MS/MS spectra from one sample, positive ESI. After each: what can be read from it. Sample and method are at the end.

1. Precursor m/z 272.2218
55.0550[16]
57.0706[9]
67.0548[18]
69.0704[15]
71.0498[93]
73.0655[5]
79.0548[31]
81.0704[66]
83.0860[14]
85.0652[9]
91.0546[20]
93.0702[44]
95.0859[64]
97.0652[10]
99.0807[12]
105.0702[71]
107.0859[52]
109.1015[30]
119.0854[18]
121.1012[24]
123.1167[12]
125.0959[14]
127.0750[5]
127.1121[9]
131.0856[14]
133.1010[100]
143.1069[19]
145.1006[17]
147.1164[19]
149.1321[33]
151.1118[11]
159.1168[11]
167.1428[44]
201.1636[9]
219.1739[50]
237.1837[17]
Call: Ion C15H30NO3+, likely [M+NH4]+ of C15H26O3; structure open. (p = 0.93). Collision energy 27.5.
Assigned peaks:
55.0550: C4H7+
57.0706: C4H9+
67.0548: C5H7+
69.0704: C5H9+
71.0498: C4H7O+
73.0655: C4H9O+
79.0548: C6H7+
81.0704: C6H9+
83.0860: C6H11+
85.0652: C5H9O+
91.0546: C7H7+
93.0702: C7H9+
95.0859: C7H11+
97.0652: C6H9O+
99.0807: C6H11O+
105.0702: C8H9+
107.0859: C8H11+
109.1015: C8H13+
119.0854: C9H11+
121.1012: C9H13+
123.1167: C9H15+
125.0959: C8H13O+
127.0750: C7H11O2+
127.1121: C8H15O+
131.0856: C10H11+
133.1010: C10H13+
143.1069: C8H15O2+
145.1006: C11H13+
147.1164: C11H15+
149.1321: C11H17+
159.1168: C12H15+
167.1428: C11H19O+
201.1636: C15H21+
219.1739: C15H23O+

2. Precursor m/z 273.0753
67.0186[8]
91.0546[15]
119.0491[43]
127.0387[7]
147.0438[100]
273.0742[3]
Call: Ion C15H13O5+, likely [M+H]+ of C15H12O5; structure open. (p = 0.92). Collision energy 27.5.
Structure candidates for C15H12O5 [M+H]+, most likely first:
4-coumaroyltriacetic acid lactone, O=C(C=Cc1ccc(O)cc1)Cc1cc(O)cc(=O)o1 18%
not listed 82%
Assigned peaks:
67.0186: C4H3O+
91.0546: C7H7+
119.0491: C8H7O+
127.0387: C6H7O3+
147.0438: C9H7O2+
273.0742: C15H13O5+ (precursor)

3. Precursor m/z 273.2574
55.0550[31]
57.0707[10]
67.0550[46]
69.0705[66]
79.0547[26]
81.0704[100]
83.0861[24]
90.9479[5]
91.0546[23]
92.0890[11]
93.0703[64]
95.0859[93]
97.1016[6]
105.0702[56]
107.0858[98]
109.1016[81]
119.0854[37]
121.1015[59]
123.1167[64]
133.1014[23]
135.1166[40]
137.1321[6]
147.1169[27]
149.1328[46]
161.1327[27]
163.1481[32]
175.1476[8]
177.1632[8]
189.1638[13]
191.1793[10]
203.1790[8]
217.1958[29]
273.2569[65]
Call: The ion is C20H33+. (p = 1.00). Collision energy 27.5.
Assigned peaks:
55.0550: C4H7+
57.0707: C4H9+
67.0550: C5H7+
69.0705: C5H9+
79.0547: C6H7+
81.0704: C6H9+
83.0861: C6H11+
91.0546: C7H7+
93.0703: C7H9+
95.0859: C7H11+
97.1016: C7H13+
105.0702: C8H9+
107.0858: C8H11+
109.1016: C8H13+
119.0854: C9H11+
121.1015: C9H13+
123.1167: C9H15+
133.1014: C10H13+
135.1166: C10H15+
137.1321: C10H17+
147.1169: C11H15+
149.1328: C11H17+
161.1327: C12H17+
163.1481: C12H19+
175.1476: C13H19+
177.1632: C13H21+
189.1638: C14H21+
191.1793: C14H23+
203.1790: C15H23+
217.1958: C16H25+
273.2569: C20H33+ (precursor)

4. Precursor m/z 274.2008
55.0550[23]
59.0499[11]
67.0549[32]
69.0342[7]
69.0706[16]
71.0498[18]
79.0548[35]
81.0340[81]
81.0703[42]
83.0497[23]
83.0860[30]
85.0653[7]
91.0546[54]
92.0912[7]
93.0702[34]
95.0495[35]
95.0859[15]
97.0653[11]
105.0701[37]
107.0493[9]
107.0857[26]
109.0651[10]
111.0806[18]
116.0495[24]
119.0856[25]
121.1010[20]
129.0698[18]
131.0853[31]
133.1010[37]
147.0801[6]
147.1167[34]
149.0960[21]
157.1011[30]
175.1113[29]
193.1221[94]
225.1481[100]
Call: The ion is C14H28NO4+. (p = 1.00). Collision energy 27.5.
Assigned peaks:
55.0550: C4H7+
59.0499: C3H7O+
67.0549: C5H7+
69.0342: C4H5O+
69.0706: C5H9+
71.0498: C4H7O+
79.0548: C6H7+
81.0340: C5H5O+
81.0703: C6H9+
83.0497: C5H7O+
83.0860: C6H11+
85.0653: C5H9O+
91.0546: C7H7+
93.0702: C7H9+
95.0495: C6H7O+
95.0859: C7H11+
97.0653: C6H9O+
105.0701: C8H9+
107.0493: C7H7O+
107.0857: C8H11+
109.0651: C7H9O+
111.0806: C7H11O+
119.0856: C9H11+
121.1010: C9H13+
129.0698: C10H9+
131.0853: C10H11+
133.1010: C10H13+
147.0801: C10H11O+
147.1167: C11H15+
149.0960: C10H13O+
157.1011: C12H13+
175.1113: C12H15O+
193.1221: C12H17O2+
225.1481: C13H21O3+

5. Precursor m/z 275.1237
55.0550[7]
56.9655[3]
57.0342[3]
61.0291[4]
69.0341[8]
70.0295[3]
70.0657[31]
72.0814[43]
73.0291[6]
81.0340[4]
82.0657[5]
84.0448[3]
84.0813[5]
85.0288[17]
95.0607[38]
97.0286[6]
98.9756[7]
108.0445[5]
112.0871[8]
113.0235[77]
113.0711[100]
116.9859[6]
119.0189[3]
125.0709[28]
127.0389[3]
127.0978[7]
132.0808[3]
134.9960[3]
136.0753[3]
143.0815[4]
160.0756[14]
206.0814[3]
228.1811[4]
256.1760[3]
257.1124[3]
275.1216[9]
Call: Ion C11H19N2O6+, likely [M+H]+ of C11H18N2O6; structure open. (p = 0.72). Collision energy 27.5.
Assigned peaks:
55.0550: C4H7+
61.0291: C2H5O2+
69.0341: C4H5O+
70.0657: C4H8N+
72.0814: C4H10N+
73.0291: C3H5O2+
82.0657: C5H8N+
84.0813: C5H10N+
85.0288: C4H5O2+
95.0607: C5H7N2+
97.0286: C5H5O2+
108.0445: C6H6NO+
113.0235: C5H5O3+
113.0711: C5H9N2O+
125.0709: C6H9N2O+
143.0815: C6H11N2O2+
160.0756: C10H10NO+
275.1216: C11H19N2O6+ (precursor)

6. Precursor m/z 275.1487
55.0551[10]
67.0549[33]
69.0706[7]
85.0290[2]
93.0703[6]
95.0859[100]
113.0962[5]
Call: The ion is C13H23O6+. (p = 0.99). Collision energy 27.5.
Assigned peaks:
55.0551: C4H7+
67.0549: C5H7+
69.0706: C5H9+
93.0703: C7H9+
95.0859: C7H11+
113.0962: C7H13O+

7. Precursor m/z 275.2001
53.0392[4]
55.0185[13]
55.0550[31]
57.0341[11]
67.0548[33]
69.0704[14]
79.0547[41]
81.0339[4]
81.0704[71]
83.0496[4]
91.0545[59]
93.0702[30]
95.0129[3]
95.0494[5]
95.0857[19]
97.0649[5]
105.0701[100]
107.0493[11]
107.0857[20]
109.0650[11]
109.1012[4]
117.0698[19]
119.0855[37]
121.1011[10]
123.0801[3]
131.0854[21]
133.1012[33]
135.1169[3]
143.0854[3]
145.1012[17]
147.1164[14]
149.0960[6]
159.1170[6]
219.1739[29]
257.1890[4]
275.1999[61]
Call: The ion is C18H27O2+. Class: Fatty Acyls. (p = 1.00). Collision energy 27.5.
Assigned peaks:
55.0185: C3H3O+
55.0550: C4H7+
57.0341: C3H5O+
67.0548: C5H7+
69.0704: C5H9+
79.0547: C6H7+
81.0339: C5H5O+
81.0704: C6H9+
83.0496: C5H7O+
91.0545: C7H7+
93.0702: C7H9+
95.0494: C6H7O+
95.0857: C7H11+
97.0649: C6H9O+
105.0701: C8H9+
107.0493: C7H7O+
107.0857: C8H11+
109.0650: C7H9O+
109.1012: C8H13+
117.0698: C9H9+
119.0855: C9H11+
121.1011: C9H13+
131.0854: C10H11+
133.1012: C10H13+
145.1012: C11H13+
147.1164: C11H15+
149.0960: C10H13O+
159.1170: C12H15+
219.1739: C15H23O+
275.1999: C18H27O2+ (precursor)

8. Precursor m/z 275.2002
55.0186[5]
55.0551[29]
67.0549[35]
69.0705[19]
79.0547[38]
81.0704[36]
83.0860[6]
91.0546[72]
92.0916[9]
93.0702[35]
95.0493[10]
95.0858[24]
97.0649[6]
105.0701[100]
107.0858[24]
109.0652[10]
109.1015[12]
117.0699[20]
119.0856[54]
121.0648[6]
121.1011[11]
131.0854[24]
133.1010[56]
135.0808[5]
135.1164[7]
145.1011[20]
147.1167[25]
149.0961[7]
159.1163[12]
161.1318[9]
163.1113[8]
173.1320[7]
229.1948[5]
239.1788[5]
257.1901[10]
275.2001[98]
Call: The ion is C18H27O2+. (p = 1.00). Collision energy 27.5.
Assigned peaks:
55.0186: C3H3O+
55.0551: C4H7+
67.0549: C5H7+
69.0705: C5H9+
79.0547: C6H7+
81.0704: C6H9+
83.0860: C6H11+
91.0546: C7H7+
93.0702: C7H9+
95.0493: C6H7O+
95.0858: C7H11+
97.0649: C6H9O+
105.0701: C8H9+
107.0858: C8H11+
109.0652: C7H9O+
109.1015: C8H13+
117.0699: C9H9+
119.0856: C9H11+
121.0648: C8H9O+
121.1011: C9H13+
131.0854: C10H11+
133.1010: C10H13+
135.0808: C9H11O+
135.1164: C10H15+
145.1011: C11H13+
147.1167: C11H15+
149.0961: C10H13O+
159.1163: C12H15+
161.1318: C12H17+
163.1113: C11H15O+
173.1320: C13H17+
229.1948: C17H25+
239.1788: C18H23+
257.1901: C18H25O+
275.2001: C18H27O2+ (precursor)

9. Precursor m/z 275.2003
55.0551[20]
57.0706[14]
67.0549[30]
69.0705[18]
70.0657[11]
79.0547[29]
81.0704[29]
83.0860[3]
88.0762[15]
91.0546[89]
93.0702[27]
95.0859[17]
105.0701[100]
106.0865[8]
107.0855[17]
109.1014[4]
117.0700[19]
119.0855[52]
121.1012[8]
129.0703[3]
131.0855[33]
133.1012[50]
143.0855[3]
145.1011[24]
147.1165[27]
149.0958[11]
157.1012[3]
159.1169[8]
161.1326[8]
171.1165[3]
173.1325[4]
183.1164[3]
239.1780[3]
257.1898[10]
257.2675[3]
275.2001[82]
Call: Lipid FA 18:4;O (C18H28O3, [M+H-H2O]+), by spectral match. Collision energy 27.5.
Assigned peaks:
55.0551: C4H7+
67.0549: C5H7+
69.0705: C5H9+
79.0547: C6H7+
81.0704: C6H9+
83.0860: C6H11+
91.0546: C7H7+
93.0702: C7H9+
95.0859: C7H11+
105.0701: C8H9+
107.0855: C8H11+
109.1014: C8H13+
117.0700: C9H9+
119.0855: C9H11+
121.1012: C9H13+
131.0855: C10H11+
133.1012: C10H13+
143.0855: C11H11+
145.1011: C11H13+
147.1165: C11H15+
149.0958: C10H13O+
157.1012: C12H13+
159.1169: C12H15+
161.1326: C12H17+
171.1165: C13H15+
173.1325: C13H17+
257.1898: C18H25O+
275.2001: C18H27O2+ (precursor)

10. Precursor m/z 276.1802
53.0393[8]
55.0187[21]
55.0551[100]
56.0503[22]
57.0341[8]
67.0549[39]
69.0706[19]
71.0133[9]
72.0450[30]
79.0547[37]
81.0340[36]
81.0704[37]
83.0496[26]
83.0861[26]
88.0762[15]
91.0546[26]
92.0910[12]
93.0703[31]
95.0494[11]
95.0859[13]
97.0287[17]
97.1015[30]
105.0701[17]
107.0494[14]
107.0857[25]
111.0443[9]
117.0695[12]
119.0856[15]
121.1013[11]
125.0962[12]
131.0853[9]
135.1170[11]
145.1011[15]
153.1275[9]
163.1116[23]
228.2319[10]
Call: The ion is C13H26NO5+. (p = 1.00). Collision energy 27.5.
Assigned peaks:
53.0393: C4H5+
55.0187: C3H3O+
55.0551: C4H7+
57.0341: C3H5O+
67.0549: C5H7+
69.0706: C5H9+
71.0133: C3H3O2+
79.0547: C6H7+
81.0340: C5H5O+
81.0704: C6H9+
83.0496: C5H7O+
83.0861: C6H11+
91.0546: C7H7+
93.0703: C7H9+
95.0494: C6H7O+
95.0859: C7H11+
97.0287: C5H5O2+
97.1015: C7H13+
105.0701: C8H9+
107.0494: C7H7O+
107.0857: C8H11+
111.0443: C6H7O2+
117.0695: C9H9+
119.0856: C9H11+
121.1013: C9H13+
125.0962: C8H13O+
131.0853: C10H11+
135.1170: C10H15+
145.1011: C11H13+
153.1275: C10H17O+
163.1116: C11H15O+

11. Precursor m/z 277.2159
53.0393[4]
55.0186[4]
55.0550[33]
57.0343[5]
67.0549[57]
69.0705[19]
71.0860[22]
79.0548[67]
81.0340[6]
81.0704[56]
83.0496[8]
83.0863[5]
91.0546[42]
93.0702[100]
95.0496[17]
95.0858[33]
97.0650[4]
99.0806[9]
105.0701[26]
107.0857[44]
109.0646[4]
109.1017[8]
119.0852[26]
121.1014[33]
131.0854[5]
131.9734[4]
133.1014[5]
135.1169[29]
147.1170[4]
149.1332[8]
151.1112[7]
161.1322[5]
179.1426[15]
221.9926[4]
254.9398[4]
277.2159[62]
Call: The ion is C18H29O2+. (p = 1.00). Collision energy 27.5.
Assigned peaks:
55.0550: C4H7+
57.0343: C3H5O+
67.0549: C5H7+
69.0705: C5H9+
71.0860: C5H11+
79.0548: C6H7+
81.0340: C5H5O+
81.0704: C6H9+
83.0496: C5H7O+
83.0863: C6H11+
91.0546: C7H7+
93.0702: C7H9+
95.0496: C6H7O+
95.0858: C7H11+
97.0650: C6H9O+
99.0806: C6H11O+
105.0701: C8H9+
107.0857: C8H11+
109.0646: C7H9O+
109.1017: C8H13+
119.0852: C9H11+
121.1014: C9H13+
131.0854: C10H11+
133.1014: C10H13+
135.1169: C10H15+
147.1170: C11H15+
149.1332: C11H17+
151.1112: C10H15O+
161.1322: C12H17+
179.1426: C12H19O+
277.2159: C18H29O2+ (precursor)

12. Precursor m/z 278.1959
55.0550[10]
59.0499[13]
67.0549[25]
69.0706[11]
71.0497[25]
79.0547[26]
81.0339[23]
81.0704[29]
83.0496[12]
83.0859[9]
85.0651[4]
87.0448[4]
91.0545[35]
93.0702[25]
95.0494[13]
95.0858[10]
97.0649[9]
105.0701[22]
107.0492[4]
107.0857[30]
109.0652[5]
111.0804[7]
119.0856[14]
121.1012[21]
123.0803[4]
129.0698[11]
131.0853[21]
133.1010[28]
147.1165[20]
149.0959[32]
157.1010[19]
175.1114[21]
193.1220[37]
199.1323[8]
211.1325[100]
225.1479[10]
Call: Ion C13H28NO5+, likely [M+NH4]+ of C13H24O5; structure open. (p = 0.96). Collision energy 27.5.
Assigned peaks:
55.0550: C4H7+
59.0499: C3H7O+
67.0549: C5H7+
69.0706: C5H9+
71.0497: C4H7O+
79.0547: C6H7+
81.0339: C5H5O+
81.0704: C6H9+
83.0496: C5H7O+
83.0859: C6H11+
85.0651: C5H9O+
87.0448: C4H7O2+
91.0545: C7H7+
93.0702: C7H9+
95.0494: C6H7O+
95.0858: C7H11+
97.0649: C6H9O+
105.0701: C8H9+
107.0857: C8H11+
109.0652: C7H9O+
111.0804: C7H11O+
119.0856: C9H11+
121.1012: C9H13+
129.0698: C10H9+
131.0853: C10H11+
133.1010: C10H13+
147.1165: C11H15+
149.0959: C10H13O+
175.1114: C12H15O+
193.1220: C12H17O2+
199.1323: C11H19O3+
211.1325: C12H19O3+
225.1479: C13H21O3+

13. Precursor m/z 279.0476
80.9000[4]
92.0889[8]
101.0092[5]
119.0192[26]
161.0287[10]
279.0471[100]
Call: Not annotated. Collision energy 27.5.

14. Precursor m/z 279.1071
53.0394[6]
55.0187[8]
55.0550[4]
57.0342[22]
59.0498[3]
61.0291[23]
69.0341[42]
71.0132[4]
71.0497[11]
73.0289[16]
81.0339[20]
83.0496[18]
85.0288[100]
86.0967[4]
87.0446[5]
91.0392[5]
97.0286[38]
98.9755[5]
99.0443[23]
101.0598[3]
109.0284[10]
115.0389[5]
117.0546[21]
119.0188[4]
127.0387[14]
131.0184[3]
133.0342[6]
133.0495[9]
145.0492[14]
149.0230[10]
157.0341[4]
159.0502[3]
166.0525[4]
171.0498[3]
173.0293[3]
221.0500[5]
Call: Ion C11H19O8+, likely [M+H]+ of C11H18O8; structure open. (p = 0.72). Collision energy 27.5.
Assigned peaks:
53.0394: C4H5+
55.0187: C3H3O+
55.0550: C4H7+
57.0342: C3H5O+
61.0291: C2H5O2+
69.0341: C4H5O+
71.0132: C3H3O2+
71.0497: C4H7O+
73.0289: C3H5O2+
81.0339: C5H5O+
83.0496: C5H7O+
85.0288: C4H5O2+
87.0446: C4H7O2+
91.0392: C3H7O3+
97.0286: C5H5O2+
99.0443: C5H7O2+
109.0284: C6H5O2+
115.0389: C5H7O3+
117.0546: C5H9O3+
127.0387: C6H7O3+
133.0495: C5H9O4+
145.0492: C6H9O4+
149.0230: C8H5O3+

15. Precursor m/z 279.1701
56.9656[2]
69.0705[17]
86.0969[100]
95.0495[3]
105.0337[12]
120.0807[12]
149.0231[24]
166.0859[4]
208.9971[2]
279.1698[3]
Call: Ion C15H23N2O3+, likely [M+H]+ of C15H22N2O3; structure open. (p = 0.99). Collision energy 27.5.
Structure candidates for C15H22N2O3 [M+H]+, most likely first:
H-Ile-Phe, CCC(C)C(N)C(=O)NC(Cc1ccccc1)C(=O)O 17%
H-Leu-Phe-OH, CC(C)CC(N)C(=O)NC(Cc1ccccc1)C(=O)O 6%
not listed 77%
Assigned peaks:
69.0705: C5H9+
86.0969: C5H12N+
105.0337: C7H5O+
120.0807: C8H10N+
149.0231: C8H5O3+
166.0859: C9H12NO2+
279.1698: C15H23N2O3+ (precursor)

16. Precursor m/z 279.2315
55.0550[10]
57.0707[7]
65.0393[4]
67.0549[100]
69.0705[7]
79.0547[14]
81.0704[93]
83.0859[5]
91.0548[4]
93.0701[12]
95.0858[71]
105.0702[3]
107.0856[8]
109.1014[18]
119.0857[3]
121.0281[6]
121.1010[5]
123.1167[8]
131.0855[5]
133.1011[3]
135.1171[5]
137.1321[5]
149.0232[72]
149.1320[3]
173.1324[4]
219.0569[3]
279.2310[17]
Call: The ion is C18H31O2+. (p = 1.00). Collision energy 27.5.
Assigned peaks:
55.0550: C4H7+
57.0707: C4H9+
67.0549: C5H7+
69.0705: C5H9+
79.0547: C6H7+
81.0704: C6H9+
83.0859: C6H11+
91.0548: C7H7+
93.0701: C7H9+
95.0858: C7H11+
107.0856: C8H11+
109.1014: C8H13+
121.1010: C9H13+
123.1167: C9H15+
131.0855: C10H11+
135.1171: C10H15+
137.1321: C10H17+
279.2310: C18H31O2+ (precursor)

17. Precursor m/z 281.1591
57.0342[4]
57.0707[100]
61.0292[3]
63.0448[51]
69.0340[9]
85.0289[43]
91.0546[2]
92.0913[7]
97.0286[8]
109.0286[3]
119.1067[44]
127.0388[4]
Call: Ion C12H25O7+, likely [M+H]+ of C12H24O7; structure open. (p = 0.98). Collision energy 27.5.
Structure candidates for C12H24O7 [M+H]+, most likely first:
2-(2-butoxyethoxy)-6-(hydroxymethyl)oxane-3,4,5-triol, CCCCOCCOC1OC(CO)C(O)C(O)C1O (in silico) 22%
not listed 78%
Assigned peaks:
57.0707: C4H9+
63.0448: C2H7O2+
69.0340: C4H5O+
85.0289: C4H5O2+
97.0286: C5H5O2+
119.1067: C6H15O2+

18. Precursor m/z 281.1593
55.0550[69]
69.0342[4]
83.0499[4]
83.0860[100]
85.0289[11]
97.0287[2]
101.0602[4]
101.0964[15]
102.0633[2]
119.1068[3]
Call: Ion C12H25O7+, likely [M+H]+ of C12H24O7; structure open. Class: Fatty Acyls. (p = 0.99). Collision energy 27.5.
Structure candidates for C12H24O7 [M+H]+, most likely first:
2-(5-hydroxyhexoxy)-6-(hydroxymethyl)oxane-3,4,5-triol, CC(O)CCCCOC1OC(CO)C(O)C(O)C1O 9%
CC(O)CCC(C)OC1OC(CO)C(O)C(O)C1O (in silico) 5%
2-(4-hydroxyhexoxy)-6-(hydroxymethyl)oxane-3,4,5-triol, CCC(O)CCCOC1OC(CO)C(O)C(O)C1O 4%
not listed 82%
Assigned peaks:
55.0550: C4H7+
83.0860: C6H11+
85.0289: C4H5O2+
101.0964: C6H13O+

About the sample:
Organism listed for the study: Prunus persica
Mass spectrometer: Q Exactive
Data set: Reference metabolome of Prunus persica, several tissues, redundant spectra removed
